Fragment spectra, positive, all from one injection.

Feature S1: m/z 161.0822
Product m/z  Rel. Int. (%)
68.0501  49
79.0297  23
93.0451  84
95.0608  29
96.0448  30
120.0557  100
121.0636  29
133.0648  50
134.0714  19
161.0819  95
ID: Composition C8H9N4+; not identified further. Estimated probability 1.00. Elutes at 0.0 min.
Peaks:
68.0501 C4H6N+
79.0297 C4H3N2+
93.0451 C5H5N2+
95.0608 C5H7N2+
120.0557 C6H6N3+
121.0636 C6H7N3+•
134.0714 C7H8N3+
161.0819 C8H9N4+ (precursor)

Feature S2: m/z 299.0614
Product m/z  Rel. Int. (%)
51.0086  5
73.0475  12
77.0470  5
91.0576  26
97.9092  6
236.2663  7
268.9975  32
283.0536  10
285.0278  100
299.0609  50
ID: Not annotated. Elutes at 0.1 min.

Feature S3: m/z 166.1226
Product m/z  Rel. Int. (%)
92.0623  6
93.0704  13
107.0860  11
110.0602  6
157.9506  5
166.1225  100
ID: Composition C10H16NO+; not identified further. Estimated probability 1.00. Elutes at 0.3 min.
Peaks:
92.0623 C7H8+•
93.0704 C7H9+
107.0860 C8H11+
110.0602 C6H8NO+
166.1225 C10H16NO+ (precursor)

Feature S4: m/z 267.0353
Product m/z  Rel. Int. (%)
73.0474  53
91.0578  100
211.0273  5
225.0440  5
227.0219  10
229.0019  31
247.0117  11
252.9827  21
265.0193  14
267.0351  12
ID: No confident match or formula. Elutes at 0.3 min.

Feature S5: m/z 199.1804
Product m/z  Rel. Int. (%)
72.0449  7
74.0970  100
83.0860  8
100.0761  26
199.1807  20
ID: Likely formula C11H22N2O ([M+H]+, ion C11H23N2O+). Likely class: Organic carbonic acids and derivatives. Estimated probability 0.96. Elutes at 0.4 min.
Peaks:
72.0449 C3H6NO+
74.0970 C4H12N+
83.0860 C6H11+
100.0761 C5H10NO+
199.1807 C11H23N2O+ (precursor)
Structure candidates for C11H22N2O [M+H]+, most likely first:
20% 3-cyclohexyl-1,1-diethylurea, CCN(CC)C(=O)NC1CCCCC1
80% something else

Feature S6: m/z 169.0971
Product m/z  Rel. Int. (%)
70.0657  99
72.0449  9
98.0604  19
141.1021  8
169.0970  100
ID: Composition C8H13N2O2+; not identified further. Likely class: Carboxylic acids and derivatives. Possibly formed in the source. Estimated probability 1.00. Elutes at 0.5 min.
Peaks:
70.0657 C4H8N+
72.0449 C3H6NO+
98.0604 C5H8NO+
141.1021 C7H13N2O+
169.0970 C8H13N2O2+ (precursor)

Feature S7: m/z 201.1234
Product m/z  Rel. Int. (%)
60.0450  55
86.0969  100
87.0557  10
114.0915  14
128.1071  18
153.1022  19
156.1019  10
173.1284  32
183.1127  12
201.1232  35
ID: Likely formula C9H16N2O3 ([M+H]+, ion C9H17N2O3+). Likely class: Carboxylic acids and derivatives. Estimated probability 0.90. Elutes at 0.5 min.
Peaks:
60.0450 C2H6NO+
86.0969 C5H12N+
87.0557 C3H7N2O+
114.0915 C6H12NO+
128.1071 C7H14NO+
153.1022 C8H13N2O+
156.1019 C8H14NO2+
173.1284 C8H17N2O2+
183.1127 C9H15N2O2+
201.1232 C9H17N2O3+ (precursor)
Structure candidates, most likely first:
30% CC(C)CC1N=C(O)C(CO)N=C1O as [M+H]+
14% Cyclo-(Ile-Ser), CCC(C)C1NC(=O)C(CO)NC1=O as [M+H]+
5% Serylleucine, CC(C)CC(NC(=O)C(N)CO)C(=O)O as [M+H-H2O]+
51% something else

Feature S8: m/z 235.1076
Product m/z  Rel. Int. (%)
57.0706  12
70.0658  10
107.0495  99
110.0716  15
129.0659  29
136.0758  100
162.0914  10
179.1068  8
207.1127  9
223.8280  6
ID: Composition C12H15N2O3+; not identified further. Likely class: Carboxylic acids and derivatives. Estimated probability 1.00. Elutes at 0.6 min.
Peaks:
57.0706 C4H9+
70.0658 C4H8N+
107.0495 C7H7O+
129.0659 C5H9N2O2+
136.0758 C8H10NO+
162.0914 C10H12NO+
179.1068 C11H15O2+
207.1127 C11H15N2O2+

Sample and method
Source: Escherichia coli
Acquired on: Q Exactive HF
Preparation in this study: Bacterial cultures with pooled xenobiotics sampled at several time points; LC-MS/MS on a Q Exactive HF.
Time: time point 9
Method: Q Exactive HF
Study: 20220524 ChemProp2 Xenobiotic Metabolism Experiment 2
